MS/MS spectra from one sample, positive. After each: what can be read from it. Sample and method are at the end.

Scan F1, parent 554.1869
75.0446 63 = C3H7O2+; 149.0232 999 = C8H5O3+; 150.0265 90; 205.0494 197 = C11H9O4+; 223.0598 493 = C11H11O5+; 224.0632 66; 279.0859 48 = C14H15O6+; 297.0964 410 = C14H17O7+; 298.0998 72; 427.1018 46 = C22H19O9+; 519.1490 99 = C25H27O12+ (loss of H2O + NH3)
Annotation: Likely formula C25H28O13 ([M+NH4]+, ion C25H32NO13+). (p = 0.99). Eluted at 2.9 min.

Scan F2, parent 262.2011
97.1015 80 = C7H13+; 99.0444 113 = C5H7O2+; 99.0808 79 = C6H11O+; 109.1014 634 = C8H13+; 123.0806 207; 125.0962 143; 127.0754 90 = C7H11O2+; 127.1118 743 = C8H15O+; 133.1011 82 = C10H13+; 149.1325 83 = C11H17+; 151.1117 285 = C10H15O+; 167.1431 77 = C11H19O+ (loss of C2H9NO3); 169.1221 102 = C10H17O2+ (loss of C3H11NO2); 173.1323 76 = C13H17+ (loss of H11NO4); 189.1119 106 = C9H17O4+ (loss of C4H11N); 191.1428 193 = C13H19O+ (loss of H9NO3); 209.1534 661 = C13H21O2+ (loss of 2 H2O + NH3); 210.1568 104; 227.1304 119; 227.1638 999 = C13H23O3+ (loss of H2O + NH3); 228.1673 179; 245.1372 74
Annotation: Likely formula C13H24O4 ([M+NH4]+, ion C13H28NO4+). (p = 0.98). Eluted at 2.5 min.
Candidates for C13H24O4 [M+NH4]+, with the chance of each: 0.11 CC(=O)CCC(O)C1(C)CCC(C(C)(C)O)O1; 0.89 not listed

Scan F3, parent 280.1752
81.0704 40 = C6H9+; 83.0860 78 = C6H11+; 97.1015 296 = C7H13+; 99.0444 68 = C5H7O2+; 107.0858 100 = C8H11+; 125.0961 510; 126.0994 47; 135.0803 74 = C9H11O+; 153.0909 62 = C9H13O2+; 171.1014 159 = C9H15O3+; 189.1119 683 = C9H17O4+ (loss of C3H9NO2); 190.1151 76; 227.1275 999 = C12H19O4+ (loss of 2 H2O + NH3); 228.1308 179; 245.1379 860 = C12H21O5+ (loss of H2O + NH3); 246.1413 145
Annotation: Likely formula C12H22O6 ([M+NH4]+, ion C12H26NO6+). (p = 0.99). Eluted at 2.7 min.

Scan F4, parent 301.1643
93.0703 200 = C7H9+; 97.0651 227 = C6H9O+; 99.0444 173 = C5H7O2+; 107.0858 196 = C8H11+; 109.1014 224 = C8H13+; 111.0443 623 = C6H7O2+; 111.0807 308 = C7H11O+; 121.1013 216 = C9H13+; 135.1168 275 = C10H15+; 137.0596 224 = C8H9O2+; 145.1011 227 = C11H13+; 153.1273 401 = C10H17O+; 163.1116 844 = C11H15O+; 181.0497 306; 181.1221 999 = C11H17O2+; 191.1065 703 = C12H15O2+; 209.1203 235; 227.1274 748 = C12H19O4+ (loss of C3H6O2); 249.1847 234; 267.1636 179; 267.1995 273; 301.1632 566 = C15H25O6+ (precursor)
Annotation: Ion formula probably C15H25O6+. (p = 0.88). Eluted at 2.9 min.

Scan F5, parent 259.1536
79.0548 99 = C6H7+; 81.0704 351 = C6H9+; 83.0496 87 = C5H7O+; 93.0703 259 = C7H9+; 95.0859 161 = C7H11+; 97.0652 158 = C6H9O+; 97.1015 211 = C7H13+; 107.0859 107 = C8H11+; 111.1171 114 = C8H15+; 121.1013 748 = C9H13+; 122.1046 84; 123.1169 104; 131.0856 70 = C10H11+; 139.1117 995 = C9H15O+; 140.1152 119; 149.0960 127 = C10H13O+; 185.1171 133 = C10H17O3+ (loss of C3H6O2); 187.1327 68; 203.1276 994 = C10H19O4+ (loss of C3H4O); 204.1309 119; 241.1411 119; 259.1534 999 = C13H23O5+ (precursor)
Annotation: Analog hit: 10-Methoxy-10-oxodecanoic acid | COC(=O)CCCCCCCCC(=O)O | [M+H]+ | delta +42.0106 | +C2H2O. (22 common, 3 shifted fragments) Likely C13H22O5, observed as [M+H]+. The scaffold is a hypothesis. Eluted at 3.0 min.

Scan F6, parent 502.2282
87.0446 51 = C4H7O2+; 89.0602 206 = C4H9O2+; 97.1016 132 = C7H13+; 107.0858 63 = C8H11+; 125.0962 268; 133.0860 122 = C6H13O3+; 149.0232 366 = C8H5O3+; 150.0266 45; 153.0908 45 = C9H13O2+; 171.1015 82 = C9H15O3+; 177.1146 44; 189.1119 334 = C9H17O4+; 223.0598 256 = C11H11O5+; 227.1312 64; 245.1147 54; 245.1381 999 = C12H21O5+; 246.1415 155; 467.1906 50 = C23H31O10+ (loss of H2O + NH3)
Annotation: Likely formula C23H32O11 ([M+NH4]+, ion C23H36NO11+). (p = 0.99). Eluted at 3.4 min.

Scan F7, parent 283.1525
81.0705 159 = C6H9+; 93.0704 243 = C7H9+; 95.0496 134 = C6H7O+; 95.0859 323 = C7H11+; 97.0652 133 = C6H9O+; 99.0444 242 = C5H7O2+; 107.0495 999 = C7H7O+; 107.0858 250 = C8H11+; 109.0652 120 = C7H9O+; 109.1015 122 = C8H13+; 119.0857 158 = C9H11+; 121.0285 120 = C7H5O2+; 121.1014 173 = C9H13+; 135.1168 458 = C10H15+; 145.1011 292 = C11H13+; 163.1116 782 = C11H15O+; 181.1221 195 = C11H17O2+; 189.1274 136 = C13H17O+ (loss of C2H6O4); 227.1275 932 = C12H19O4+ (loss of C3H4O); 228.1309 154; 265.1427 194 = C15H21O4+ (loss of H2O); 283.1518 417 = C15H23O5+ (precursor)
Annotation: Likely formula C15H22O5 ([M+H]+, ion C15H23O5+). (p = 0.93). Eluted at 3.2 min.

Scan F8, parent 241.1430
81.0704 126 = C6H9+; 93.0702 119 = C7H9+; 95.0495 154 = C6H7O+; 95.0860 138 = C7H11+; 99.0444 999 = C5H7O2+; 101.0600 106 = C5H9O2+; 107.0858 358 = C8H11+; 109.0650 154 = C7H9O+; 119.0857 113 = C9H11+; 121.1013 146 = C9H13+; 123.0805 209; 125.0962 462; 127.0770 118; 137.0960 147 = C9H13O+; 143.1065 107 = C8H15O2+ (loss of C5H6O2); 161.0959 124 = C11H13O+ (loss of C2H8O3); 165.0909 173 = C10H13O2+ (loss of C3H8O2); 179.1064 156 = C11H15O2+ (loss of C2H6O2); 183.1014 163 = C10H15O3+ (loss of C3H6O); 205.1221 125 = C13H17O2+ (loss of 2 H2O); 207.1014 303 = C12H15O3+ (loss of CH6O); 223.1362 163
Annotation: Likely formula C13H20O4 ([M+H]+, ion C13H21O4+). (p = 0.82). Eluted at 2.4 min.

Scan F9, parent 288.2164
81.0704 97 = C6H9+; 82.0665 134; 95.0859 89 = C7H11+; 98.0968 104; 99.0444 116 = C5H7O2+; 99.0808 76 = C6H11O+; 107.0870 95; 109.0663 79; 109.1026 82; 111.0806 81 = C7H11O+; 125.0962 87; 128.0706 803; 146.0811 160; 149.0962 81 = C10H13O+; 174.0760 999 = C7H12NO4+; 175.0796 113; 198.1489 155 = C11H20NO2+ (loss of C4H10O2); 207.1378 171 = C13H19O2+ (loss of C2H11NO2); 225.1518 222; 242.1747 364 = C13H24NO3+ (loss of C2H6O); 243.1783 74; 253.1429 96
Annotation: Composition C15H30NO4+; not identified further. (p = 0.95). Eluted at 2.7 min.

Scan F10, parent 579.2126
123.0441 81 = C7H7O2+; 127.0390 104; 139.0389 44; 163.0387 49; 167.0702 999; 168.0735 101; 173.0595 213 = C11H9O2+; 181.0493 280; 205.0856 61; 233.0806 124; 235.0960 82; 287.0546 50; 387.1435 210; 388.1464 62; 409.0914 40 = C23H18FO4S+; 417.1539 148; 418.1578 51; 579.2067 407 = C32H33F2N2O4S+ (precursor)
Annotation: Formula only (level 4): C32H32F2N2O4S, [M+H]+. Eluted at 2.3 min.

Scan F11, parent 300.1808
93.0703 260 = C7H9+; 95.0859 225 = C7H11+; 97.0652 216 = C6H9O+; 97.1016 263 = C7H13+; 99.0444 516 = C5H7O2+; 101.0600 302 = C5H9O2+; 107.0494 247 = C7H7O+; 107.0858 249 = C8H11+; 121.0651 232 = C8H9O+; 125.0961 364; 132.0291 842; 137.0959 265 = C9H13O+; 142.0862 226; 183.1013 500 = C10H15O3+; 188.0916 418 = C8H14NO4+; 189.1146 288 = C12H15NO+•; 205.1220 269 = C13H17O2+ (loss of C2H9NO3); 223.1325 693 = C13H19O3+ (loss of C2H7NO2); 247.1325 456 = C15H19O3+ (loss of 2 H2O + NH3); 256.1904 298 = C14H26NO3+ (loss of CO2); 265.1431 999 = C15H21O4+ (loss of H2O + NH3); 283.1534 515 = C15H23O5+ (loss of NH3)
Annotation: Composition C15H26NO5+; not identified further. (p = 1.00). Eluted at 3.1 min.

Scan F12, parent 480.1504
75.0447 50 = C3H7O2+; 89.0601 41 = C4H9O2+; 137.0596 40 = C8H9O2+; 149.0232 999 = C8H5O3+; 150.0265 101; 205.0494 140 = C11H9O4+; 223.0598 758 = C11H11O5+; 224.0632 109; 297.0963 202 = C14H17O7+; 445.1124 55 = C22H21O10+ (loss of H2O + NH3)
Annotation: Likely formula C22H22O11 ([M+NH4]+, ion C22H26NO11+). (p = 0.95). Eluted at 3.1 min.
Candidates for C22H22O11 [M+NH4]+, with the chance of each: 0.24 O=C(O)c1ccccc1C(=O)OCC(O)COC(=O)c1ccccc1C(=O)OCC(O)CO; 0.76 not listed

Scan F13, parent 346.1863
85.0289 197 = C4H5O2+; 99.0444 80 = C5H7O2+; 107.0494 999 = C7H7O+; 108.0527 97; 137.0597 276 = C8H9O2+; 147.0440 134 = C9H7O2+; 149.0596 113 = C9H9O2+; 149.0960 393 = C10H13O+; 151.0754 65 = C9H11O2+; 167.0700 81 = C9H11O3+; 175.0751 154 = C11H11O2+; 181.0854 77 = C10H13O3+; 185.0806 105 = C9H13O4+; 211.0751 965; 212.0789 106; 225.0912 129; 251.1065 124; 253.0856 170; 265.1439 82 = C15H21O4+ (loss of CH7NO3); 275.1051 127; 299.0913 68; 311.1320 82
Annotation: Likely formula C16H24O7 ([M+NH4]+, ion C16H28NO7+). (p = 0.96). Eluted at 2.2 min.
Candidates for C16H24O7 [M+NH4]+, with the chance of each: 0.46 Rhododendrin, CC(CCc1ccc(O)cc1)OC1OC(CO)C(O)C(O)C1O; 0.17 CC(O)CCc1ccc(OC2OC(CO)C(O)C(O)C2O)cc1; 0.37 not listed

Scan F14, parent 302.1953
86.0241 105 = C3H4NO2+; 95.0859 125 = C7H11+; 96.0812 115 = C6H10N+; 97.0651 137 = C6H9O+; 99.0808 96 = C6H11O+; 112.1123 199 = C7H14N+; 125.0597 181 = C7H9O2+; 125.0962 109; 132.0291 670 = C4H6NO4+; 137.0597 154 = C8H9O2+; 137.0959 78 = C9H13O+; 142.0862 775 = C7H12NO2+; 143.0703 136 = C7H11O3+; 148.0604 80 = C5H10NO4+; 155.1065 272 = C9H15O2+; 158.1175 79 = C8H16NO2+; 160.0966 159 = C7H14NO3+; 188.0916 999 = C8H14NO4+; 189.0952 106; 256.1904 466 = C14H26NO3+ (loss of CH2O2); 257.1933 109; 302.1958 165 = C15H28NO5+ (precursor)
Annotation: Likely formula C15H27NO5 ([M+H]+, ion C15H28NO5+). (p = 0.94). Eluted at 3.0 min.

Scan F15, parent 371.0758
149.0233 999 = C8H5O3+; 150.0266 104; 205.0492 70 = C11H9O4+; 223.0598 205 = C11H11O5+
Annotation: Ion formula probably C19H15O8+. (p = 0.79). Eluted at 3.3 min.

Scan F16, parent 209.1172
79.0548 560 = C6H7+; 81.0340 999 = C5H5O+; 81.0704 851 = C6H9+; 91.0547 461 = C7H7+; 93.0703 863 = C7H9+; 95.0496 578 = C6H7O+; 99.0444 924 = C5H7O2+; 107.0495 645 = C7H7O+; 107.0858 651 = C8H11+; 109.0651 503 = C7H9O+; 121.0650 468 = C8H9O+ (loss of C4H8O2); 121.1013 851 = C9H13+ (loss of C3H4O3); 133.1012 690 = C10H13+ (loss of C2H4O3); 135.1168 561 = C10H15+ (loss of C2H2O3); 145.1011 775 = C11H13+ (loss of CH2O2 + H2O); 149.0597 683 = C9H9O2+ (loss of C3H8O); 149.0960 538 = C10H13O+ (loss of C2H4O2); 151.1117 457 = C10H15O+ (loss of C2H2O2); 153.0909 622 = C9H13O2+ (loss of C3H4O); 163.1116 758 = C11H15O+ (loss of CH2O2); 173.0959 541 = C12H13O+ (loss of 2 H2O); 191.1065 486 = C12H15O2+ (loss of H2O)
Annotation: Composition C12H17O3+; not identified further. (p = 1.00). Eluted at 2.9 min.

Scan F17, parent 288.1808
82.0656 137 = C5H8N+; 98.0968 53 = C6H12N+; 99.0444 49 = C5H7O2+; 109.1014 47 = C8H13+; 127.0753 92 = C7H11O2+; 128.0706 713 = C6H10NO2+; 129.0742 54; 146.0810 157 = C6H12NO3+; 154.1225 188 = C9H16NO+; 174.0759 999 = C7H12NO4+; 175.0794 97; 209.1531 60 = C13H21O2+ (loss of CH5NO3); 242.1747 176 = C13H24NO3+ (loss of CH2O2); 243.1780 40; 246.1696 65 = C12H24NO4+ (loss of C2H2O); 288.1805 92 = C14H26NO5+ (precursor)
Annotation: Likely formula C14H25NO5 ([M+H]+, ion C14H26NO5+). Class: Carboxylic acids and derivatives. (p = 0.83). Eluted at 2.2 min.

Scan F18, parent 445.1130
149.0232 999 = C8H5O3+; 150.0266 98; 205.0494 174 = C11H9O4+; 223.0598 235 = C11H11O5+; 297.0965 95 = C14H17O7+
Annotation: Ion formula probably C22H21O10+. (p = 0.59). Eluted at 3.1 min.

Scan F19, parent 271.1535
79.0548 64 = C6H7+; 81.0704 232 = C6H9+; 83.0497 66 = C5H7O+; 91.0547 258 = C7H7+; 93.0703 144 = C7H9+; 95.0859 68 = C7H11+; 99.0444 68 = C5H7O2+; 105.0702 187 = C8H9+; 107.0858 283 = C8H11+; 109.1014 562 = C8H13+; 123.1169 128 = C9H15+; 133.1012 999 = C10H13+; 134.1045 115; 151.1117 693 = C10H15O+; 152.1151 83; 165.0697 77; 169.1221 125 = C10H17O2+; 183.0802 80 = C13H11O+ (loss of CH12O4); 211.0753 92; 215.1261 82; 253.1430 179 = C14H21O4+ (loss of H2O); 271.1534 556 = C14H23O5+ (precursor)
Annotation: Composition C14H23O5+; not identified further. (p = 0.99). Eluted at 3.3 min.

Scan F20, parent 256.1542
81.0704 300 = C6H9+; 93.0703 268 = C7H9+; 95.0496 172 = C6H7O+; 95.0859 808 = C7H11+; 99.0444 144 = C5H7O2+; 101.0601 156 = C5H9O2+; 107.0494 136 = C7H7O+; 109.1014 422 = C8H13+; 119.0857 415 = C9H11+; 121.1014 182 = C9H13+; 129.0546 135 = C6H9O3+; 137.0960 999 = C9H13O+; 147.1168 258 = C11H15+; 149.0596 132; 155.1064 143 = C9H15O2+; 165.0910 229 = C10H13O2+ (loss of C3H9NO2); 165.1273 303 = C11H17O+ (loss of C2H5NO3); 181.1222 161 = C11H17O2+ (loss of C2H5NO2); 183.1016 134 = C10H15O3+ (loss of C3H7NO); 221.1170 145 = C13H17O3+ (loss of H2O + NH3); 239.1272 276 = C13H19O4+ (loss of NH3); 241.1431 195
Annotation: Composition C13H22NO4+; not identified further. (p = 0.98). Eluted at 3.0 min.

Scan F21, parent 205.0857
115.0544 129 = C9H7+ (loss of C3H6O3); 117.0700 407 = C9H9+ (loss of C3H4O3); 118.0732 45; 145.0647 999 = C10H9O+ (loss of C2H4O2); 146.0680 128; 149.0959 84 = C10H13O+ (loss of C2O2); 155.0602 113; 161.0595 73 = C10H9O2+ (loss of C2H4O); 163.1116 42; 173.0596 876 = C11H9O2+ (loss of CH4O); 174.0629 118; 190.0622 202 = C11H10O3+•; 205.0857 231 = C12H13O3+ (precursor)
Annotation: Composition C12H13O3+; not identified further. (p = 1.00). Eluted at 2.7 min.

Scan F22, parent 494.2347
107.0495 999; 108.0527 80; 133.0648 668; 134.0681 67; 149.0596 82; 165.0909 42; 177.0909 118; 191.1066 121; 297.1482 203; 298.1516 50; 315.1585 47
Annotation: No confident match or formula. Eluted at 2.9 min.

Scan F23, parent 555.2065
137.0597 117 = C8H9O2+; 155.0701 42 = C8H11O3+; 181.0495 999 = C9H9O4+; 182.0529 113; 199.0600 62 = C9H11O5+; 325.0912 41 = C15H17O8+
Annotation: Likely formula C26H34O13 ([M+H]+, ion C26H35O13+). Class: Tannins. (p = 0.99). Eluted at 2.6 min.
Candidates for C26H34O13 [M+H]+, with the chance of each: 0.12 COc1cc(C(=O)OCC2OC(Oc3c(OC)cc(CCCO)cc3OC)C(O)C(O)C2O)cc(OC)c1O (in silico); 0.88 not listed

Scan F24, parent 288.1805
82.0656 153 = C5H8N+; 98.0968 124 = C6H12N+; 99.0807 46 = C6H11O+; 128.0706 847 = C6H10NO2+; 129.0741 65; 144.1019 58 = C7H14NO2+; 146.0811 169 = C6H12NO3+; 174.0760 999 = C7H12NO4+; 175.0794 90; 242.1747 351 = C13H24NO3+ (loss of CH2O2); 243.1782 71; 288.1803 117 = C14H26NO5+ (precursor)
Annotation: Likely formula C14H25NO5 ([M+H]+, ion C14H26NO5+). Class: Carboxylic acids and derivatives. (p = 0.95). Eluted at 2.7 min.

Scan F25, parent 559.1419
149.0232 251 = C8H5O3+; 150.0265 24; 181.0494 11 = C9H9O4+; 205.0494 31 = C11H9O4+; 223.0598 39 = C11H11O5+; 263.0522 64 = C11H12NaO6+; 297.0965 74 = C14H17O7+; 298.0995 10; 319.0783 71 = C14H16NaO7+; 320.0819 14; 337.0889 67 = C14H18NaO8+; 338.0925 12; 485.1041 24 = C22H22NaO11+ (loss of C3H6O2); 559.1417 999 = C25H28NaO13+ (precursor)
Annotation: Likely formula C25H28O13 ([M+Na]+, ion C25H28NaO13+). Class: Carboxylic acids and derivatives. (p = 0.99). Eluted at 2.9 min.
Candidates for C25H28O13 [M+Na]+, with the chance of each: 0.11 O=C(OCC(O)CO)c1ccccc1C(=O)OCC(O)COC(=O)c1ccccc1C(=O)OCC(O)CO (in silico); 0.89 not listed

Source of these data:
Source given for the study: environmental samples
MS platform: Q Exactive
Preparation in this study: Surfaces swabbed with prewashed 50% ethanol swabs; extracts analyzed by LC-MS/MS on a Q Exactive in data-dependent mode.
Extract: 50% ethanol swab
Setting: roommates apartment
Material: surface swab
Title: MS Human Habitat Group 4
